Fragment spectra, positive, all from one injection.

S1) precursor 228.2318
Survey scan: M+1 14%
- HIGH [above 50% of base peak]: 228.2321 [C14H30NO+ precursor]
- LOW [below 15%]: 175.1483 / 158.1541 [C9H20NO+] / 147.1165 / 133.1010 / 130.1227 [C7H16NO+] / 116.1072 [C6H14NO+] / 111.0810 [C7H11O+] / 109.1015 [C8H13+] / 102.0918 [C5H12NO+] / 100.0759 [C5H10NO+] / 97.1016 [C7H13+] / 95.0860 [C7H11+] / 88.0762 [C4H10NO+] / 85.1017 [C6H13+] / 85.0653 [C5H9O+] / 83.0862 [C6H11+] / 81.0704 [C6H9+] / 74.0607 [C3H8NO+] / 71.0862 [C5H11+] / 69.0705 [C5H9+] / 67.0548 [C5H7+] / 57.0706 [C4H9+]
Annotation: Composition C14H30NO+; not identified further. Likely class: Fatty Acyls. Confidence 1.00. Retention 1.7 min. Collision energy 35.

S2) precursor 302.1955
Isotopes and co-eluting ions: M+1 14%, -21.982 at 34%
- HIGH [above 50% of base peak]: 102.0917 [C5H12NO+]
- MID [15-50%]: 302.1961 [C15H28NO5+ precursor] / 202.1073 [C9H16NO4+] / 123.1170 [C9H15+]
- LOW [below 15%]: 241.2356 / 162.0760 [C6H12NO4+] / 145.0494 [C6H9O4+] / 129.0544 [C6H9O3+] / 128.1071 [C7H14NO+] / 120.0526 / 119.0493 [C8H7O+] / 111.0443 [C6H7O2+] / 81.0705 [C6H9+] / 69.0342 [C4H5O+]
Annotation: C15H28NO5+; most likely C15H27NO5 as [M+H]+. No structure assigned. Confidence 0.96. Retention 2.0 min. Collision energy 35.
Candidates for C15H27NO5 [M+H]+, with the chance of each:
  CC1(C)CC(O)CC(C)(C)N1CCOC(=O)CCC(=O)O: 0.30
  CC1(C)CC(OC(=O)CCC(=O)O)CC(C)(C)N1CCO: 0.30
  something else: 0.40

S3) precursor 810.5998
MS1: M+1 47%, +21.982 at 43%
- HIGH [above 50% of base peak]: 184.0733 [C5H15NO4P+]
- LOW [below 15%]: 598.5438 [C36H72NO5+] / 86.0971 [C5H12N+]
Annotation: Lipid PC 38:4 (C46H84NO8P, [M+H]+); chains and positions are not fixed. Confidence 0.94. Retention 2.9 min. Collision energy 35.

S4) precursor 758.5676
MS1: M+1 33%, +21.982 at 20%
- HIGH [above 50% of base peak]: 184.0734 [C5H15NO4P+]
- LOW [below 15%]: 552.8585 / 86.0977
Annotation: Lipid PC 34:2 (C42H80NO8P, [M+H]+); chains and positions are not fixed. Confidence 0.91. Retention 3.9 min. Collision energy 35.

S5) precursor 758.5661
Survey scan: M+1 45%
- HIGH [above 50% of base peak]: 184.0733 [C5H15NO4P+]
- LOW [below 15%]: 592.1341 / 436.0026 / 76.0318
Annotation: C42H81NO8P+; most likely C42H80NO8P as [M+H]+. No structure assigned. Likely class: Glycerophospholipids. Confidence 0.94. Retention 5.1 min. Collision energy 35.

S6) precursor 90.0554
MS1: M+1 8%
- HIGH [above 50% of base peak]: 90.0554 [C3H8NO2+ precursor]
- MID [15-50%]: 72.0815 / 72.0451 [C3H6NO+]
Annotation: Composition C3H8NO2+; not identified further. May be an in-source fragment. Confidence 1.00. Retention 7.8 min. Collision energy 35.

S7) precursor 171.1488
- HIGH [above 50% of base peak]: 171.1488 [C9H19N2O+ precursor] / 125.1075 [C7H13N2+] / 89.0714 [C3H9N2O+]
- MID [15-50%]: 130.9577 / 72.0451 [C3H6NO+]
- LOW [below 15%]: 154.0862 / 153.1023 / 128.9534 / 83.0859 [C6H11+]
Annotation: C9H19N2O+; most likely C9H18N2O as [M+H]+. No structure assigned. Confidence 0.94. Retention 18.4 min. Collision energy 35.
Candidates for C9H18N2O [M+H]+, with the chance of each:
  3-Cyclohexyl-1,1-dimethylurea, CN(C)C(=O)NC1CCCCC1: 0.21
  something else: 0.79

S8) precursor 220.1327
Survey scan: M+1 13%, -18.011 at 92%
- HIGH [above 50% of base peak]: 202.1226 [C13H16NO+]
- MID [15-50%]: 205.1588
- LOW [below 15%]: 184.1126 [C13H14N+] / 167.0849 [C13H11+] / 161.0958 [C11H13O+] / 129.0703 [C10H9+] / 104.0503 [C7H6N+] / 91.0546 [C7H7+] / 86.0939 / 81.0705 [C6H9+]
Annotation: C13H18NO2+; most likely C13H17NO2 as [M+H]+. No structure assigned. Confidence 0.93. Retention 23.2 min. Collision energy 35.
Candidates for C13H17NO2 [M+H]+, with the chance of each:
  N=C(CCCCCC(=O)O)c1ccccc1 (in silico): 0.17
  something else: 0.83

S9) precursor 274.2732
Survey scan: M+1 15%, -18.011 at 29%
- HIGH [above 50% of base peak]: 274.2737 [C16H36NO2+ precursor]
- LOW [below 15%]: 256.2648 [C16H34NO+] / 171.1141 / 106.0870 [C4H12NO2+] / 70.0661 [C4H8N+] / 66.9939
Annotation: Composition C16H36NO2+; not identified further. Confidence 1.00. Retention 23.3 min. Collision energy 35.
Candidates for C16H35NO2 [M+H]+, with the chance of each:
  Lauryldiethanolamine, CCCCCCCCCCCCN(CCO)CCO: 0.38
  something else: 0.62

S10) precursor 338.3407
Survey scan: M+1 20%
- HIGH [above 50% of base peak]: 111.1172 [C8H15+] / 97.1016 [C7H13+] / 83.0860 [C6H11+]
- MID [15-50%]: 159.8718 / 135.1173 [C10H15+] / 128.9386 / 123.1166 [C9H15+] / 121.1013 [C9H13+] / 114.0916 [C6H12NO+] / 109.1015 [C8H13+] / 100.0760 [C5H10NO+] / 97.0652 [C6H9O+] / 95.0863 [C7H11+] / 85.1021 [C6H13+] / 81.0707 [C6H9+] / 71.0864 [C5H11+] / 69.0707 [C5H9+]
Annotation: C22H44NO+; most likely C22H43NO as [M+H]+. No structure assigned. Confidence 0.90. Retention 23.3 min. Collision energy 35.

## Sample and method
Species: Mus musculus
MS platform: Thermo Q Exactive Orbitrap
Study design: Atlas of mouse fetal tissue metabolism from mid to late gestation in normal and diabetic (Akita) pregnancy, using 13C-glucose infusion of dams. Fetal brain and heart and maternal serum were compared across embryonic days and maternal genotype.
Run details: health: diabetic pregnancy (hyperglycemic); time: embryonic day 12; material: fetal heart; genotype: Akita diabetic dam; treatment: 13C-glucose infusion of dam for 3 hours
Project: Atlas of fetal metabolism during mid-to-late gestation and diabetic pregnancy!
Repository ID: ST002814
